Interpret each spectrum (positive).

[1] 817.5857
319.246:2 337.253:7[C24H33O+] 338.250:4 355.263:100[C24H35O2+] 356.266:62 357.275:8 373.273:80[C24H37O3+] 374.277:51 375.280:8 391.285:21[C24H39O4+] 392.289:13 393.291:3 412.187:4 800.568:4
ID: Ion formula C48H81O10+; adduct and structure open. Likely class: Steroids and steroid derivatives. Elutes at 13.6 min.
Candidates for C24H40O5 [2M+H]+, with the chance of each: cholic acid, CC(CCC(=O)O)C1CCC2C3C(O)CC4CC(O)CCC4(C)C3CC(O)C12C (30%); not listed (70%)

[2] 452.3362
318.060:3 319.234:9 337.253:13[C24H33O+] 338.239:3 398.304:100[C26H40NO2+] 399.304:23 400.297:4 403.238:8 416.318:22[C26H42NO3+] 417.314:5 421.254:14 422.266:3 434.323:5[C26H44NO4+] 450.286:10
ID: Likely formula C26H45NO5 ([M+H]+, ion C26H46NO5+). Likely class: Steroids and steroid derivatives. Elutes at 14.0 min.

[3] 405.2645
105.067:8 305.224:14[C23H29+] 309.190:6 323.237:45[C23H31O+] 324.239:11 328.039:5 333.212:10 351.231:100[C24H31O2+] 352.234:21 353.246:6 369.242:61[C24H33O3+] 370.245:17 387.251:28[C24H35O4+] 388.251:6
ID: Neutral formula C24H36O5 ([M+H]+); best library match 3a-7,12-diketo-cholanic-acid, SMILES CC(CCC(=O)O)C1CCC2C3C(=O)CC4CC(O)CCC4(C)C3CC(=O)C12C. (Lipids and lipid-like molecules / Steroids and steroid derivatives). Elutes at 14.0 min.

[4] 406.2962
270.185:6 317.224:16[C24H29+] 318.231:5 335.236:100[C24H31O+] 336.240:20 352.259:29 353.249:29[C24H33O2+] 354.254:6 361.039:4 370.274:63[C24H36NO2+] 371.277:16 372.281:5 388.286:6[C24H38NO3+] 389.041:4
ID: Tentative composition C24H40NO4+. Elutes at 14.3 min.

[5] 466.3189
105.067:6 107.081:4 319.242:9[C24H31+] 320.246:3 337.253:35[C24H33O+] 338.257:11 412.285:100[C26H38NO3+] 413.285:24 414.289:4 430.293:17[C26H40NO4+] 431.293:4 448.297:3
ID: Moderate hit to glycocholic acid, CC(CCC(=O)NCC(=O)O)C1CCC2C3C(O)CC4CC(O)CCC4(C)C3CC(O)C12C; C26H43NO6 as [M+H]+. The formula is firmer than the structure. Belongs to Steroids and steroid derivatives. Elutes at 14.3 min.

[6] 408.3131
100.070:4 105.067:8 107.082:5 119.083:7 131.081:3 319.242:16[C24H31+] 320.245:4 337.253:51[C24H33O+] 338.255:13 354.279:100[C24H36NO+] 355.281:24 356.286:3 372.289:16[C24H38NO2+] 373.292:3
ID: Likely formula C24H41NO4 ([M+H]+, ion C24H42NO4+). Elutes at 14.4 min.
Candidates for C24H41NO4 [M+H]+, with the chance of each: CC(CCC(N)=O)C1CCC2C3C(O)CC4CC(O)CCC4(C)C3CC(O)C12C (17%); CC(CCC(N)=O)C1CCC2C3C(O)C(O)C4CC(O)CCC4(C)C3CCC12C (in silico) (3%); not listed (80%)

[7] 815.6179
319.241:11 320.247:6 337.251:30 338.256:17[C16H36NO6+] 354.278:58[C24H36NO+] 355.281:30 372.291:30[C24H38NO2+] 373.289:16 390.299:18[C24H40NO3+] 391.304:9 408.310:100[C24H42NO4+] 409.312:53[C28H41O2+] 410.316:9 815.611:9[precursor]
ID: Ion formula C48H83N2O8+; adduct and structure open. Elutes at 14.4 min.

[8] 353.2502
105.065:7 129.065:6 143.085:7[C11H11+] 145.101:6[C11H13+] 271.167:38[C18H23O2+] 272.171:7 285.187:13[C19H25O2+] 297.187:19[C20H25O2+] 311.201:6[C21H27O2+] 317.227:31[C24H29+] 318.230:7 335.236:44[C24H31O+] 336.240:14 353.247:100[precursor]
ID: Ion formula C24H33O2+; adduct and structure open. Elutes at 15.0 min.

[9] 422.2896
105.065:8 323.233:12 333.219:6[C24H29O+] 335.243:7 351.232:23[C24H31O2+] 352.235:7 353.245:46 369.244:100[C24H33O3+] 370.247:22 371.256:33 387.251:63[C24H35O4+] 388.258:15 389.265:11 405.262:15[C24H37O5+]
ID: Likely formula C24H36O5 ([M+NH4]+, ion C24H40NO5+). Likely class: Steroids and steroid derivatives. Elutes at 15.3 min.
Candidates for C24H36O5 [M+NH4]+, with the chance of each: 3a-7,12-diketo-cholanic-acid, CC(CCC(=O)O)C1CCC2C3C(=O)CC4CC(O)CCC4(C)C3CC(=O)C12C (15%); 3alpha,12alpha-Dihydroxy-6-oxo-5beta-chol-7-en-24-oic Acid, CC(CCC(=O)O)C1CCC2C3=CC(=O)C4CC(O)CCC4(C)C3CC(O)C21C (6%); 6,7-diketolithocholic acid, CC(CCC(=O)O)C1CCC2C3C(=O)C(=O)C4CC(O)CCC4(C)C3CCC12C (5%); not listed (74%)

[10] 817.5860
337.256:3 355.264:29[C24H35O2+] 356.267:18 357.276:3 373.273:100[C24H37O3+] 374.277:60 375.279:8 391.283:7[C24H39O4+] 392.286:5 800.573:4
ID: Ion formula C48H81O10+; adduct and structure open. Likely class: Steroids and steroid derivatives. Elutes at 16.4 min.
Candidates for C24H40O5 [2M+H]+, with the chance of each: cholic acid, CC(CCC(=O)O)C1CCC2C3C(O)CC4CC(O)CCC4(C)C3CC(O)C12C (30%); not listed (70%)

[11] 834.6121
355.264:49[C24H35O2+] 356.266:35 373.273:100[C24H37O3+] 374.278:63 375.274:11[C20H39O6+] 391.282:14[C24H39O4+] 426.318:55 427.322:39[C28H43O3+] 428.324:9 800.573:9[C47H78NO9+] 801.582:5 817.576:13[C48H81O10+] 818.584:30[C47H80NO10+] 819.585:12
ID: Ion formula C48H84NO10+; adduct and structure open. Likely class: Steroids and steroid derivatives. Elutes at 16.4 min.

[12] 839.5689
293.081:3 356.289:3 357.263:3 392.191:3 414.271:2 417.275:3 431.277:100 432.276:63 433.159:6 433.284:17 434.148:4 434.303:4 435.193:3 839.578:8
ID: Ion formula C48H80NaO10+; adduct and structure open. Elutes at 16.8 min.

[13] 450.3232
105.064:3 107.081:4 321.257:6[C24H33+] 339.269:15[C24H35O+] 340.274:3 414.301:100[C26H40NO3+] 415.302:26 416.304:5 432.310:5[C26H42NO4+]
ID: Ion formula C26H44NO5+; adduct and structure open. Likely class: Steroids and steroid derivatives. Elutes at 16.8 min.

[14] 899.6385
322.255:11[C23H32N+] 339.267:17 340.272:27 341.271:10 414.300:100[C26H40NO3+] 415.305:78[C23H43O6+] 416.305:38 432.313:61[C26H42NO4+] 433.318:82 434.319:46 450.321:61[C26H44NO5+] 451.326:71[C23H47O8+] 452.329:37[C33H42N+] 495.368:15
ID: Ion formula C52H87N2O10+; adduct and structure open. Likely class: Steroids and steroid derivatives. Elutes at 16.9 min.

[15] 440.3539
98.091:10 364.294:1 380.330:38[C27H42N+] 381.332:10 382.340:1 440.352:100[precursor]
ID: Likely formula C29H45NO2 ([M+H]+, ion C29H46NO2+). Elutes at 16.9 min.
Candidates for C29H45NO2 [M+H]+, with the chance of each: CC(=O)OC1CCC2(C)C(=CCC3C2CCC2(C)C3CC3C2C(C)C2CCC(C)CN23)C1 (10%); CC(=O)OC1CC2C3CC=C4CC=CCC4(C)C3CCC2(C)C1C(C)C1CCC(C)CN1 (in silico) (3%); not listed (87%)

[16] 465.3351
105.068:5 337.251:15 354.280:5[C24H36NO+] 355.261:6 397.310:5[C22H41N2O4+] 401.007:29 402.012:7 412.283:100[C26H38NO3+] 413.286:29 414.296:7 415.315:5[C22H43N2O5+] 429.007:5 430.293:84[C26H40NO4+] 431.300:22
ID: Likely formula C26H41NO5 ([M+NH4]+, ion C26H45N2O5+). Likely class: Steroids and steroid derivatives. Elutes at 17.2 min.

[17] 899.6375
321.258:7[C24H33+] 322.257:6[C16H36NO5+] 339.267:11 340.274:11 414.298:69 415.305:41[C23H43O6+] 416.306:18 432.308:20 433.313:18 434.317:6 450.320:100 451.325:76 452.323:30[C22H46NO8+] 453.329:4
ID: Ion formula C52H87N2O10+; adduct and structure open. Likely class: Steroids and steroid derivatives. Elutes at 17.4 min.

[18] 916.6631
339.263:9[C19H35N2O3+] 414.299:52 415.302:36 416.308:13 432.309:11 433.309:7 450.321:58 451.326:37 452.323:13[C22H46NO8+] 470.285:100 471.295:19 472.302:29 901.651:11 902.663:14
ID: Ion formula C52H90N3O10+; adduct and structure open. Another ion of the same compound would help confirm this. Elutes at 17.4 min.

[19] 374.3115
93.064:3 105.071:5[C8H9+] 107.079:4 119.090:5 321.253:15 322.257:4 337.250:6 338.269:6 339.270:35[C24H35O+] 340.267:9[C23H34NO+] 355.265:44 356.292:100[C24H38NO+] 357.294:21 358.308:3
ID: Ion formula C24H40NO2+; adduct and structure open. Likely class: Steroids and steroid derivatives. Elutes at 17.7 min.
Candidates, with the chance of each: CC(CCC(N)=O)C1CCC2C3CC=C4CC(O)CCC4(C)C3CCC12C as [M+H]+ (30%); CC(CCC(N)=O)C1CCC2C3CCC4CC(O)CCC4(C)C3CC(O)C12C as [M+H-H2O]+ (12%); not listed (58%)

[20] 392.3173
95.079:3 100.071:4 105.067:8 107.081:7 109.099:3 119.083:5 121.099:3 321.257:13[C24H33+] 339.267:32[C24H35O+] 340.271:9 356.293:100[C24H38NO+] 357.297:28 358.302:3 374.301:3
ID: Ion formula C24H42NO3+; adduct and structure open. Another ion of the same compound would help confirm this. Elutes at 17.7 min.

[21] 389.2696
97.056:7 105.064:7 325.254:7[C23H33O+] 335.232:21 336.235:9 337.254:15 353.249:63[C24H33O2+] 354.256:23 355.264:27 356.282:7 371.257:100[C24H35O3+] 372.274:26 373.202:7 373.267:10
ID: Likely formula C24H36O4 ([M+H]+, ion C24H37O4+). Elutes at 17.8 min.
Candidates for C24H36O4 [M+H]+, with the chance of each: 3,12-Diketocholanic acid, CC(CCC(=O)O)C1CCC2C3CCC4CC(=O)CCC4(C)C3CC(=O)C12C (33%); 3beta-Hydroxy-11-oxo-5beta-chol-8-en-24-oic Acid, CC(CCC(=O)O)C1CCC2C3=C(C(=O)CC21C)C1(C)CCC(O)CC1CC3 (7%); 3alpha-Hydroxy-15-oxo-5beta-chol-8-en-24-oic Acid, CC(CCC(=O)O)C1CC(=O)C2C3=C(CCC21C)C1(C)CCC(O)CC1CC3 (7%); not listed (53%)

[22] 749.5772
339.268:7[C24H35O+] 357.278:100[C24H37O2+] 358.281:26 359.283:3 375.289:11[C24H39O3+] 376.291:3
ID: Ion formula C48H77O6+; adduct and structure open. Elutes at 18.2 min.

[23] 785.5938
339.265:5 340.269:2 357.278:100[C24H37O2+] 358.281:38 359.289:6 375.289:25[C24H39O3+] 376.291:10
ID: Tentative composition C48H81O8+. Elutes at 18.2 min.

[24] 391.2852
95.080:5 105.069:10[C8H9+] 107.080:4 117.066:5 119.073:3 121.095:3 319.241:8[C24H31+] 337.251:42[C24H33O+] 338.254:12 355.263:100[C24H35O2+] 356.266:25 357.265:5 373.271:20[C24H37O3+] 374.277:7
ID: Ion formula C24H39O4+; adduct and structure open. Likely class: Steroids and steroid derivatives. May be an in-source fragment. Elutes at 18.3 min.

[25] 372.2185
104.047:6 105.060:6 106.062:6 118.061:7 121.096:8 122.058:5 144.078:5 150.055:66[C8H8NO2+] 151.059:5 310.217:11[C21H28NO+] 336.195:58[C22H26NO2+] 337.200:13 354.206:100[C22H28NO3+] 355.215:23
ID: Ion formula C22H30NO4+; adduct and structure open. Elutes at 18.6 min.

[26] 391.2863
105.067:15 107.081:9 119.082:7 145.102:8[C11H13+] 309.257:100[C23H33+] 310.260:21 319.244:7[C24H31+] 327.264:5 337.250:26[C24H33O+] 338.256:7 355.263:90[C24H35O2+] 356.267:25 373.272:37[C24H37O3+] 374.276:9
ID: Ion formula C24H39O4+; adduct and structure open. Another ion of the same compound would help confirm this. Elutes at 18.7 min.

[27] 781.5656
309.257:34[C23H33+] 310.258:10 319.244:3 327.267:3 337.253:9[C24H33O+] 338.268:3 355.263:28[C24H35O2+] 356.267:8 373.272:52[C24H37O3+] 374.276:18 391.284:100[C24H39O4+] 392.286:34 393.295:10 394.203:7
ID: Ion formula C48H77O8+; adduct and structure open. Likely class: Steroids and steroid derivatives. Elutes at 18.7 min.

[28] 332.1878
91.047:3 104.050:3 129.051:4 268.168:3 296.165:75[C19H22NO2+] 297.168:22 312.327:5 313.225:3 314.173:100[C19H24NO3+] 315.181:17 316.181:3 330.176:4 330.337:81 332.184:20[precursor]
ID: Ion formula C19H26NO4+; adduct and structure open. Elutes at 19.8 min.

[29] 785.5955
135.115:2 275.200:3 339.268:4 357.279:100[C24H37O2+] 358.282:43 359.285:6 375.289:16[C24H39O3+] 376.292:6
ID: Ion formula C48H81O8+; adduct and structure open. Elutes at 19.8 min.
Candidates for C24H40O4 [2M+H]+, with the chance of each: ChenoDeoxyCholic acid, CC(CCC(=O)O)C1CCC2C3C(O)CC4CC(O)CCC4(C)C3CCC12C (30%); Hyodeoxycholic acid, CC(CCC(=O)O)C1CCC2C3CC(O)C4CC(O)CCC4(C)C3CCC12C (6%); not listed (64%)

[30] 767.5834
275.200:3 338.212:8 339.260:5 356.221:13 357.278:100[C24H37O2+] 358.280:27 359.280:3 374.230:15 375.252:5[C23H35O4+] 376.287:3
ID: CC(CCC(=O)O)C1CCC2C3C(O)CC4CC(OC(=O)CCC(C)C5CCC6C7CCC8CC(O)CCC8(C)C7CC(O)C56C)CCC4(C)C3CCC12C or a close isomer (C48H78O7, [M+H]+). Likely class: Steroids and steroid derivatives. Elutes at 19.9 min.
Candidates for C48H78O7 [M+H]+, with the chance of each: CC(CCC(=O)OC1CCC2(C)C(C1)CC(O)C1C2CCC2(C)C(C(C)CCC(=O)O)CCC12)C1CCC2C3C(O)CC4CC(O)CCC4(C)C3CCC12C (14%); CC(CCC(=O)O)C1CCC2C3C(O)CC4CC(OC(=O)CCC(C)C5CCC6C7CCC8CC(O)CCC8(C)C7CC(O)C56C)CCC4(C)C3CCC12C (4%); CC(CCC(=O)OC1CCC2(C)C(CCC3C2CC(O)C2(C)C(C(C)CCC(=O)O)CCC32)C1)C1CCC2C3CCC4CC(O)CCC4(C)C3CC(O)C12C (4%); CC(CCC(=O)OC1CCC2(C)C(CCC3C2CC(O)C2(C)C(C(C)CCC(=O)O)CCC32)C1)C1CCC2C3C(O)CC4CC(O)CCC4(C)C3CCC12C (3%); not listed (75%)

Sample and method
The study covers: Salinispora, Pseudomonas stutzeri, Pseudomonas plecoglossicida, Bacillus velezensis
Mass spectrometer: micrOTOF-Q II
Preparation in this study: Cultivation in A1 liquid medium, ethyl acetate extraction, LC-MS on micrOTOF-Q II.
Sample metadata: material: culture extract; extract: ethyl acetate; medium: A1 liquid medium
Dataset: Dataset Creation from GNPS Molcular Networking - LOTE03
